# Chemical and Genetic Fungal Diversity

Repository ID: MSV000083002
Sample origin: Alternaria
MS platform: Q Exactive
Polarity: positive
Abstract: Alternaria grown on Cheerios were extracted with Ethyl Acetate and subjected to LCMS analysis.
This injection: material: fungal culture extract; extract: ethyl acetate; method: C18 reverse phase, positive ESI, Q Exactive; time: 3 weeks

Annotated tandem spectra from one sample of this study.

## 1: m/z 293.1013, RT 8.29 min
[293.1015, 4] "C15H17O6+ (precursor)"
[275.0909, 32] "C15H15O5+ loss of H2O"
[258.0838, 8]
[257.0803, 100] "C15H13O4+ loss of 2 H2O"
[239.0697, 7] "C15H11O3+ loss of 3 H2O"
[231.1011, 5] "C14H15O3+ loss of CH2O3"
[229.0854, 24] "C14H13O3+ loss of CH2O2 + H2O"
[213.0905, 6] "C14H13O2+ loss of CH4O4"
[211.0750, 4] "C14H11O2+ loss of CH6O4"
[201.0906, 7] "C13H13O2+ loss of C2H4O4"
[197.0592, 3] "C13H9O2+ loss of C2H8O4"
Assignment: [M+H]+, C15H16O6, COc1cc(O)c2c(c1)C1=CC(O)C(O)CC1(C)OC2=O, Altenuene [level 2]

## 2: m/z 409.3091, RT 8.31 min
[409.3089, 100] "C28H41O2+ (precursor)"
[391.2986, 8] "C28H39O+ loss of H2O"
[311.2941, 3]
[285.1834, 4] "C19H25O2+ loss of C9H16"
[284.1738, 7]
[283.1668, 7]
[282.1570, 5]
[267.1736, 9] "C19H23O+ loss of C9H18O"
[266.1654, 5] "C19H22O+•"
[231.1739, 5] "C16H23O+ loss of C12H18O"
[229.1581, 18] "C16H21O+ loss of C12H20O"
[227.1426, 3] "C16H19O+ loss of C12H22O"
[211.1475, 3] "C16H19+ loss of C12H22O2"
[201.1270, 8] "C14H17O+"
[189.0907, 4] "C12H13O2+"
[183.1167, 3] "C14H15+"
[179.1425, 3] "C12H19O+"
[173.1320, 3] "C13H17+"
[173.0958, 6] "C12H13O+"
[171.1164, 6] "C13H15+"
[161.1321, 5] "C12H17+"
[157.1008, 4] "C12H13+"
[147.1165, 3] "C11H15+"
[121.1010, 4] "C9H13+"
[119.0852, 3] "C9H11+"
[109.1009, 5] "C8H13+"
[107.0853, 6] "C8H11+"
[105.0697, 3] "C8H9+"
[97.0646, 4] "C6H9O+"
[95.0853, 6] "C7H11+"
[83.0853, 15] "C6H11+"
[81.0697, 6] "C6H9+"
[69.0698, 29] "C5H9+"
[62.0602, 4]
[57.0701, 6] "C4H9+"
[55.0545, 4] "C4H7+"
Assignment: Composition C28H41O2+; not identified further. Confidence 0.94.

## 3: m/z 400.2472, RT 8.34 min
[400.2468, 35] "C24H34NO4+ (precursor)"
[382.2364, 18] "C24H32NO3+ loss of H2O"
[356.2210, 6]
[332.1846, 7] "C19H26NO4+ loss of C5H8"
[314.1740, 5] "C19H24NO3+ loss of C5H10O"
[239.1791, 5]
[229.1946, 8]
[202.1669, 9]
[201.1634, 100] "C15H21+ loss of C9H13NO4"
[200.0915, 6]
[196.0965, 35] "C10H14NO3+"
[188.0551, 12]
[182.0810, 8] "C9H12NO3+"
[178.0860, 15] "C10H12NO2+"
[173.1322, 6] "C13H17+"
[163.1479, 6] "C12H19+"
[161.1321, 6] "C12H17+"
[159.1165, 13] "C12H15+"
[152.0702, 6] "C8H10NO2+"
[152.0339, 9] "C7H6NO3+"
[147.1165, 5] "C11H15+"
[145.1009, 27] "C11H13+"
[144.0654, 6]
[133.1010, 7] "C10H13+"
[131.0853, 7] "C10H11+"
[121.1010, 7] "C9H13+"
[119.0853, 8] "C9H11+"
[109.1010, 6] "C8H13+"
[107.0854, 17] "C8H11+"
[105.0697, 21] "C8H9+"
[95.0853, 9] "C7H11+"
[93.0697, 7] "C7H9+"
[84.0443, 15] "C4H6NO+"
[81.0698, 11] "C6H9+"
[79.0541, 10] "C6H7+"
[55.0545, 5]
Assignment: Altersetin, C24H33NO4, [M+H]+, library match (level 2). SMILES CC=CC=CC1C=CC2CC(C)CCC2C1(C)C(O)=C1C(=O)C(C(C)O)N=C1O Ambiguous: CC=CC=CC1C=CC2CC(C)CCC2C1(C)C(=O)c1c(O)[nH]c(C(C)O)c1O fits too.

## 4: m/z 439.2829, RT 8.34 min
[439.2842, 81] "C28H39O4+ (precursor)"
[421.2682, 27]
[407.2934, 8]
[297.1480, 14] "C19H21O3+ loss of C9H18O"
[295.1334, 7]
[247.1322, 55] "C15H19O3+ loss of C13H20O"
[245.1166, 32] "C15H17O3+ loss of C13H22O"
[203.0694, 8] "C12H11O3+"
[198.1127, 11]
[193.1584, 36] "C13H21O+"
[189.0903, 10] "C12H13O2+"
[187.1116, 8] "C13H15O+"
[175.1478, 54] "C13H19+"
[173.0956, 10] "C12H13O+"
[161.0961, 8] "C11H13O+"
[149.1323, 9] "C11H17+"
[147.1167, 10] "C11H15+"
[145.1009, 7] "C11H13+"
[135.1164, 9] "C10H15+"
[133.1010, 13] "C10H13+"
[125.1323, 8] "C9H17+"
[123.1165, 18] "C9H15+"
[121.1009, 23] "C9H13+"
[119.0853, 19] "C9H11+"
[109.1009, 14] "C8H13+"
[107.0853, 16] "C8H11+"
[105.0696, 11] "C8H9+"
[97.1010, 9] "C7H13+"
[95.0854, 35] "C7H11+"
[93.0697, 12] "C7H9+"
[85.0647, 24] "C5H9O+"
[83.0854, 42] "C6H11+"
[81.0698, 32] "C6H9+"
[69.0699, 100] "C5H9+"
[57.0701, 21] "C4H9+"
[55.0545, 13] "C4H7+"
Assignment: Composition C28H39O4+; not identified further. Confidence 1.00.

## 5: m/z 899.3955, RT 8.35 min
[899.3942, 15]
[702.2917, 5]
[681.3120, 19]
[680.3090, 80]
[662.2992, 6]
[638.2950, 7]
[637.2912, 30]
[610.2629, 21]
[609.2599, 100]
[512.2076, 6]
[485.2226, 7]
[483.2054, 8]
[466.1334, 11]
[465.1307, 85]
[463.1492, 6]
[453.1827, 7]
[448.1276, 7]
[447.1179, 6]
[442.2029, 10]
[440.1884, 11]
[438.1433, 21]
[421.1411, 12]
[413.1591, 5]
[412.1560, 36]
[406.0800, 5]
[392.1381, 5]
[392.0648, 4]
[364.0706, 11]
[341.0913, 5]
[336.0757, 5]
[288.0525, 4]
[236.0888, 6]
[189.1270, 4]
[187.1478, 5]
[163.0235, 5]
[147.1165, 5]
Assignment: Unknown.

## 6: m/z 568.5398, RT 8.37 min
[568.5391, 90] "C34H70N3O3+ (precursor)"
[551.5156, 3]
[528.1902, 6]
[382.3667, 5] "C24H48NO2+ loss of C10H22N2O"
[368.3513, 9] "C23H46NO2+"
[311.2936, 4] "C20H39O2+"
[184.1693, 17] "C11H22NO+"
[171.1572, 4]
[170.1536, 100] "C10H20NO+"
[123.1166, 3]
[113.0958, 5] "C7H13O+"
Assignment: Ion C34H70N3O3+; neutral C34H69N3O3, RDBE 2; structure open.

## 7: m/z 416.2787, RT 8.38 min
[399.2715, 18]
[398.2683, 100] "C25H36NO3+ loss of H2O"
[397.2974, 10]
[380.2585, 19] "C25H34NO2+ loss of 2 H2O"
[344.2213, 11] "C21H30NO3+ loss of C4H8O"
[326.2107, 13] "C21H28NO2+ loss of C4H10O2"
[313.1727, 10]
[312.1700, 21]
[304.1648, 12]
[271.2038, 21]
[256.1822, 9]
[253.1951, 11] "C19H25+ loss of C6H13NO4"
[238.1546, 12]
[214.1070, 18] "C10H16NO4+"
[213.1637, 10] "C16H21+"
[200.0915, 93] "C9H14NO4+"
[199.1452, 11]
[188.0551, 9]
[182.1172, 10] "C10H16NO2+"
[173.1321, 10] "C13H17+"
[171.1489, 12]
[168.1016, 26] "C9H14NO2+"
[161.1324, 16] "C12H17+"
[159.1165, 11] "C12H15+"
[156.1016, 27] "C8H14NO2+"
[143.0811, 22]
[134.0962, 38] "C9H12N+"
[119.0853, 19] "C9H11+"
[109.0646, 12] "C7H9O+"
[107.0854, 9] "C8H11+"
[98.0680, 16]
[97.0647, 30] "C6H9O+"
[95.0854, 10] "C7H11+"
[81.0697, 11] "C6H9+"
[69.0699, 18] "C5H9+"
[58.0653, 60] "C3H8N+"
Assignment: Ion C25H38NO4+, likely [M+H]+ of C25H37NO4; structure open. Confidence 0.97.
Structure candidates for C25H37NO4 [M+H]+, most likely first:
CC1CC(C)C2C(C=CC(C3(C)OC3C)C2C(=O)C2=C(O)C(C(C)C)N(C)C2=O)C1 28%
none of these 72%

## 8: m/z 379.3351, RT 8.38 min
[379.3350, 28] "C28H43+ (precursor)"
[309.2569, 6] "C23H33+ loss of C5H10"
[295.2416, 5] "C22H31+ loss of C6H12"
[253.1946, 11] "C19H25+ loss of C9H18"
[213.1635, 5] "C16H21+ loss of C12H22"
[201.1633, 4] "C15H21+ loss of C13H22"
[199.1478, 6] "C15H19+ loss of C13H24"
[187.1479, 4] "C14H19+ loss of C14H24"
[185.1320, 4] "C14H17+ loss of C14H26"
[173.1323, 5] "C13H17+"
[161.1321, 5] "C12H17+"
[159.1165, 19] "C12H15+"
[157.1010, 5] "C12H13+"
[149.1323, 4] "C11H17+"
[147.1165, 8] "C11H15+"
[145.1009, 17] "C11H13+"
[135.1167, 5] "C10H15+"
[133.1009, 6] "C10H13+"
[132.0806, 17]
[131.0853, 5] "C10H11+"
[125.1323, 18] "C9H17+"
[123.1166, 6] "C9H15+"
[121.1010, 6] "C9H13+"
[119.0853, 5] "C9H11+"
[109.1010, 7] "C8H13+"
[107.0853, 8] "C8H11+"
[105.0697, 4] "C8H9+"
[95.0854, 11] "C7H11+"
[93.0697, 5] "C7H9+"
[91.0540, 9] "C7H7+"
[83.0854, 29] "C6H11+"
[81.0698, 12] "C6H9+"
[69.0698, 100] "C5H9+"
[67.0542, 6] "C5H7+"
[57.0701, 20] "C4H9+"
[55.0545, 4] "C4H7+"
Assignment: Composition C28H43+; not identified further. Class: Steroids and steroid derivatives. Confidence 1.00.
Structure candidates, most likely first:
Ergosterol, CC(C)C(C)C=CC(C)C1CCC2C3=CC=C4CC(O)CCC4(C)C3CCC21C as [M+H-H2O]+ 26%
CC(C)C(C)C=CC(C)C1CCC2C3C(O)C=C4CC(O)CCC4(C)C3CCC12C as [M+H-2H2O]+ 8%
CC1=C(C=CC2=CCCC3(C)C2CCC3C(C)C=CC(C)C(C)C)CC(O)CC1 as [M+H-H2O]+ 4%
ergosta-7,22-diene-3beta,6beta-diol, CC(C)C(C)C=CC(C)C1CCC2C3=CC(O)C4CC(O)CCC4(C)C3CCC21C as [M+H-2H2O]+ 3%
none of these 59%

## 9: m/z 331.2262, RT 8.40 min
[331.2243, 19] "C21H31O3+ (precursor)"
[314.1743, 19]
[313.2168, 29]
[304.1901, 61]
[295.2051, 23] "C21H27O+ loss of 2 H2O"
[191.1793, 21] "C14H23+ loss of C7H8O3"
[189.1634, 19] "C14H21+ loss of C7H10O3"
[189.1271, 17] "C13H17O+ loss of C8H14O2"
[188.0551, 85]
[187.1477, 12] "C14H19+ loss of C7H12O3"
[175.1114, 12] "C12H15O+ loss of C9H16O2"
[170.0445, 29]
[163.1478, 100] "C12H19+ loss of C9H12O3"
[161.1323, 15] "C12H17+ loss of C9H14O3"
[152.0339, 43]
[149.1323, 14] "C11H17+ loss of C10H14O3"
[147.1166, 23] "C11H15+ loss of C10H16O3"
[145.1009, 19] "C11H13+ loss of C10H18O3"
[144.0653, 15]
[141.0544, 23] "C7H9O3+ loss of C14H22"
[135.1166, 24] "C10H15+ loss of C11H16O3"
[133.1010, 19] "C10H13+ loss of C11H18O3"
[123.0438, 21] "C7H7O2+"
[121.1010, 20] "C9H13+"
[119.0853, 24] "C9H11+"
[109.1010, 47] "C8H13+"
[107.0854, 30] "C8H11+"
[105.0697, 15] "C8H9+"
[102.0548, 22]
[95.0854, 21] "C7H11+"
[95.0490, 24] "C6H7O+"
[84.0443, 16]
[83.0854, 21] "C6H11+"
[81.0698, 24] "C6H9+"
[69.0699, 69] "C5H9+"
[57.0701, 12] "C4H9+"
Assignment: Composition C21H31O3+; not identified further. Confidence 0.97.

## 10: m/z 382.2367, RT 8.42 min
[382.2365, 100] "C24H32NO3+ (precursor)"
[364.2260, 8] "C24H30NO2+ loss of H2O"
[354.2419, 5] "C23H32NO2+ loss of CO"
[340.1897, 7] "C21H26NO3+ loss of C3H6"
[338.2107, 11] "C22H28NO2+ loss of C2H4O"
[314.1742, 16] "C19H24NO3+ loss of C5H8"
[302.1742, 9] "C18H24NO3+ loss of C6H8"
[296.1638, 9] "C19H22NO2+ loss of C5H10O"
[282.1482, 4] "C18H20NO2+ loss of C6H12O"
[281.1896, 5] "C20H25O+ loss of C4H7NO2"
[279.1736, 4] "C20H23O+ loss of C4H9NO2"
[270.1482, 7] "C17H20NO2+ loss of C7H12O"
[258.1483, 5] "C16H20NO2+ loss of C8H12O"
[239.1789, 12] "C18H23+ loss of C6H9NO3"
[213.1633, 4] "C16H21+ loss of C8H11NO3"
[211.1475, 4] "C16H19+ loss of C8H13NO3"
[201.1635, 8] "C15H21+ loss of C9H11NO3"
[199.1477, 7] "C15H19+ loss of C9H13NO3"
[178.0859, 65] "C10H12NO2+"
[177.1634, 8] "C13H21+"
[173.1321, 5] "C13H17+"
[159.1165, 7] "C12H15+"
[152.0702, 5] "C8H10NO2+"
[147.1167, 4] "C11H15+"
[145.1009, 10] "C11H13+"
[138.0547, 8] "C7H8NO2+"
[126.0546, 5] "C6H8NO2+"
[123.1166, 6] "C9H15+"
[119.0854, 4] "C9H11+"
[116.1068, 6] "C6H14NO+"
[107.0853, 5] "C8H11+"
[105.0696, 5] "C8H9+"
[98.0234, 6] "C4H4NO2+"
[95.0853, 8] "C7H11+"
[81.0697, 14] "C6H9+"
[69.0698, 4] "C5H9+"
Assignment: Composition C24H32NO3+; not identified further. Confidence 0.99.
Structure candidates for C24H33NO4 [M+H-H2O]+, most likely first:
CC=CC=CC1C=CC2CC(C)CCC2C1(C)C(=O)c1c(O)[nH]c(C(C)O)c1O 11%
none of these 89%

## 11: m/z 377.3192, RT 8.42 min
[377.3193, 100] "C28H41+ (precursor)"
[307.2416, 3] "C23H31+ loss of C5H10"
[293.2257, 7] "C22H29+ loss of C6H12"
[253.1945, 8] "C19H25+ loss of C9H16"
[252.1858, 6]
[251.1789, 11] "C19H23+ loss of C9H18"
[237.1634, 3] "C18H21+ loss of C10H20"
[223.1479, 3] "C17H19+ loss of C11H22"
[211.1478, 5] "C16H19+ loss of C12H22"
[209.1318, 3] "C16H17+ loss of C12H24"
[199.1479, 4] "C15H19+ loss of C13H22"
[197.1322, 5] "C15H17+ loss of C13H24"
[185.1322, 3] "C14H17+ loss of C14H24"
[183.1165, 6] "C14H15+ loss of C14H26"
[171.1165, 9] "C13H15+"
[159.1165, 29] "C12H15+"
[158.1043, 3]
[157.1009, 37] "C12H13+"
[155.0851, 5] "C12H11+"
[149.1322, 6] "C11H17+"
[135.1167, 3] "C10H15+"
[125.1323, 7] "C9H17+"
[123.1166, 4] "C9H15+"
[121.1009, 4] "C9H13+"
[109.1011, 5] "C8H13+"
[107.0854, 5] "C8H11+"
[102.0912, 3]
[97.1011, 3]
[95.0854, 6] "C7H11+"
[93.0697, 4] "C7H9+"
[83.0854, 19] "C6H11+"
[81.0698, 12] "C6H9+"
[69.0699, 65] "C5H9+"
[67.0542, 3] "C5H7+"
[57.0701, 14] "C4H9+"
[55.0545, 3] "C4H7+"
Assignment: Composition C28H41+; not identified further. Confidence 0.99.

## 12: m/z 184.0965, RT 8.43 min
[184.0963, 100] "C9H14NO3+ (precursor)"
[167.1059, 2]
[167.0700, 23] "C9H11O3+ loss of NH3"
[166.0857, 10] "C9H12NO2+ loss of H2O"
[165.0906, 2]
[161.9691, 3]
[157.0857, 6] "C8H13O3+ loss of HCN"
[143.9806, 2]
[142.9921, 3]
[142.0860, 4] "C7H12NO2+ loss of C2H2O"
[142.0495, 6] "C6H8NO3+ loss of C3H6"
[141.9831, 11]
[141.0544, 3] "C7H9O3+ loss of C2H5N"
[140.9956, 2]
[140.0788, 2]
[139.9877, 3]
[139.0752, 39] "C8H11O2+ loss of CH3NO"
[132.9666, 4]
[125.0595, 27] "C7H9O2+ loss of C2H5NO"
[124.0755, 2] "C7H10NO+ loss of C2H4O2"
[123.0438, 3] "C7H7O2+ loss of C2H7NO"
[121.1010, 2]
[121.0646, 4] "C8H9O+ loss of CH5NO2"
[120.9647, 3]
[118.9672, 2]
[117.9796, 6]
[116.9717, 5]
[115.9639, 4]
[114.9561, 4]
[111.0803, 2] "C7H11O+ loss of C2H3NO2"
[111.0438, 2] "C6H7O2+ loss of C3H7NO"
[97.0647, 5] "C6H9O+ loss of C3H5NO2"
[93.0698, 3] "C7H9+ loss of C2H5NO3"
[83.0490, 2] "C5H7O+ loss of C4H7NO2"
[81.0697, 3] "C6H9+ loss of C3H5NO3"
[72.0807, 2] "C4H10N+ loss of C5H4O3"
Assignment: Composition C9H14NO3+; not identified further. Confidence 0.99.
Structure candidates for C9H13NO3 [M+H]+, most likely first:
3-Aipta, CC(=O)C1=C(O)C(C(C)C)NC1=O 10%
none of these 90%

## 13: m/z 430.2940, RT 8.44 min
[430.2938, 12] "C26H40NO4+ (precursor)"
[413.2866, 13]
[412.2834, 83] "C26H38NO3+ loss of H2O"
[394.2730, 18] "C26H36NO2+ loss of 2 H2O"
[388.2839, 5] "C24H38NO3+ loss of C2H2O"
[384.2889, 5] "C25H38NO2+ loss of CH2O2"
[358.2366, 12] "C22H32NO3+ from *C1C=CC2CC(C)CC(C)C2C1C(=O)c1c(O)c(C(C)CC)n(C)c1O"
[355.2129, 4]
[340.2260, 11] "C22H30NO2+ loss of C4H10O2"
[316.2262, 8] "C20H30NO2+ loss of C6H10O2"
[261.1844, 4] "C17H25O2+ from *C(=O)C1C2C(C)CC(C)CC2C=CC1C1(C)OC1C"
[243.1737, 4] "C17H23O+ loss of C9H17NO3"
[231.1738, 4] "C16H23O+ loss of C10H17NO3"
[225.1635, 6] "C17H21+"
[224.1638, 3] "C13H22NO2+"
[217.1945, 4] "C16H25+"
[215.1103, 7]
[214.1069, 100] "C10H16NO4+"
[213.1633, 6] "C16H21+"
[196.1329, 6] "C11H18NO2+"
[196.0964, 7] "C10H14NO3+ from *C(=O)c1c(O)c(C(C)CC)n(C)c1O"
[182.1172, 25] "C10H16NO2+"
[170.1172, 30] "C9H16NO2+ from *c1c(O)c(C(C)CC)n(C)c1O"
[163.1477, 6] "C12H19+"
[161.1321, 10] "C12H17+"
[143.0854, 3] "C11H11+"
[119.0853, 4] "C9H11+"
[105.0697, 3] "C8H9+"
Assignment: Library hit: CCC(C)c1c(O)c(C(=O)C2C3C(C)CC(C)CC3C=CC2C2(C)OC2C)c(O)n1C; C26H39NO4; [M+H]+.

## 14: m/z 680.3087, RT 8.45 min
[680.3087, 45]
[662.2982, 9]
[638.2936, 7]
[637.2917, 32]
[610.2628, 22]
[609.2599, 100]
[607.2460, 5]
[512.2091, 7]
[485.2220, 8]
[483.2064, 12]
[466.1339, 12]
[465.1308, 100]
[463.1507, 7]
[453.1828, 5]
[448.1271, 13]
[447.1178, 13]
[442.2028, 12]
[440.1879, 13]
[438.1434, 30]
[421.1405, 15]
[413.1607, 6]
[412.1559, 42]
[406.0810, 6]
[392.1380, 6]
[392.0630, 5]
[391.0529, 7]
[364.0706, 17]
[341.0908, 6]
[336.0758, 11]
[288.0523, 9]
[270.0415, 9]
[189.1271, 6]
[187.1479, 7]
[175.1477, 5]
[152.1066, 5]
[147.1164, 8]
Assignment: Unknown.

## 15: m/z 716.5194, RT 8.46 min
[576.5050, 4]
[575.5016, 16] "C37H67O4+ loss of C2H8NO4P"
[313.2726, 12] "C19H37O3+"
[307.2816, 11]
[306.2783, 100] "C20H36NO+"
[282.2784, 12] "C18H36NO+"
[109.1009, 3]
[95.0853, 6] "C7H11+"
[81.0697, 6] "C6H9+"
[71.0854, 4]
[67.0542, 3]
[57.0700, 4]
Assignment: [M+H]+ of PE 34:2, C39H74NO8P. Confidence 0.94.

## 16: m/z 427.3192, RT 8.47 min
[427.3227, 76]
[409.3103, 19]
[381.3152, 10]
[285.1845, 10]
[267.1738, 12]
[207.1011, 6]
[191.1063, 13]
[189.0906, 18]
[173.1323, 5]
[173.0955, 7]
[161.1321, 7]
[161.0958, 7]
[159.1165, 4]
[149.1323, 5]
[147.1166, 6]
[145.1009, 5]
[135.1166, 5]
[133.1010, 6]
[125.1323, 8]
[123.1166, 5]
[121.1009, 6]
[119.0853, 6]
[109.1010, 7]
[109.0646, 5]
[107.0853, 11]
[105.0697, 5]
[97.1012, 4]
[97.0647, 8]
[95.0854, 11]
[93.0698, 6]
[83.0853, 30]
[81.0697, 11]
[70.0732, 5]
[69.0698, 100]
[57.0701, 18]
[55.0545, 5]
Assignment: Unassigned.

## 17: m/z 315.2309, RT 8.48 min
[315.2309, 100] "C21H31O2+ (precursor)"
[245.1529, 3] "C16H21O2+ loss of C5H10"
[227.1426, 2] "C16H19O+ loss of C5H12O"
[219.2103, 2] "C16H27+ loss of C5H4O2"
[199.1478, 4] "C15H19+ loss of C6H12O2"
[191.1063, 5] "C12H15O2+ loss of C9H16"
[189.0906, 2] "C12H13O2+ loss of C9H18"
[185.1321, 3] "C14H17+ loss of C7H14O2"
[173.0956, 4] "C12H13O+ loss of C9H18O"
[163.1477, 3] "C12H19+ loss of C9H12O2"
[159.1164, 2] "C12H15+ loss of C9H16O2"
[157.1009, 3] "C12H13+ loss of C9H18O2"
[149.1322, 19] "C11H17+ loss of C10H14O2"
[147.1165, 4] "C11H15+ loss of C10H16O2"
[145.1009, 5] "C11H13+ loss of C10H18O2"
[143.0852, 3] "C11H11+ loss of C10H20O2"
[135.1165, 4] "C10H15+ loss of C11H16O2"
[133.1008, 3] "C10H13+ loss of C11H18O2"
[131.0852, 3] "C10H11+ loss of C11H20O2"
[125.1322, 2] "C9H17+ loss of C12H14O2"
[123.1164, 2] "C9H15+ loss of C12H16O2"
[121.1009, 7] "C9H13+ loss of C12H18O2"
[119.0853, 3] "C9H11+ loss of C12H20O2"
[109.1009, 3] "C8H13+"
[107.0853, 11] "C8H11+"
[105.0697, 3] "C8H9+"
[97.1010, 2] "C7H13+"
[95.0853, 8] "C7H11+"
[93.0697, 10] "C7H9+"
[83.0853, 11] "C6H11+"
[81.0697, 6] "C6H9+"
[71.0854, 3] "C5H11+"
[69.0698, 42] "C5H9+"
[67.0542, 2] "C5H7+"
[57.0701, 8] "C4H9+"
[55.0545, 4] "C4H7+"
Assignment: Composition C21H31O2+; not identified further. Confidence 1.00.

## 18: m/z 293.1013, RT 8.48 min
[293.1016, 4] "C15H17O6+ (precursor)"
[275.0910, 30] "C15H15O5+ loss of H2O"
[258.0838, 8]
[257.0804, 100] "C15H13O4+ loss of 2 H2O"
[239.0698, 7] "C15H11O3+ loss of 3 H2O"
[231.1011, 4] "C14H15O3+ loss of CH2O3"
[229.0856, 25] "C14H13O3+ loss of CH2O2 + H2O"
[213.0907, 5] "C14H13O2+ loss of CH4O4"
[211.0751, 4] "C14H11O2+ loss of CH6O4"
[201.0906, 7] "C13H13O2+ loss of C2H4O4"
[109.1010, 4]
[95.0854, 9]
[81.0698, 9]
[67.0543, 6]
Assignment: Formula C15H16O6, ion [M+H]+. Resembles Altenuene (OC1CC2(C)OC(=O)c3c(O)cc(OC)cc3C2=CC1O) but not peak for peak; possibly an isomer.
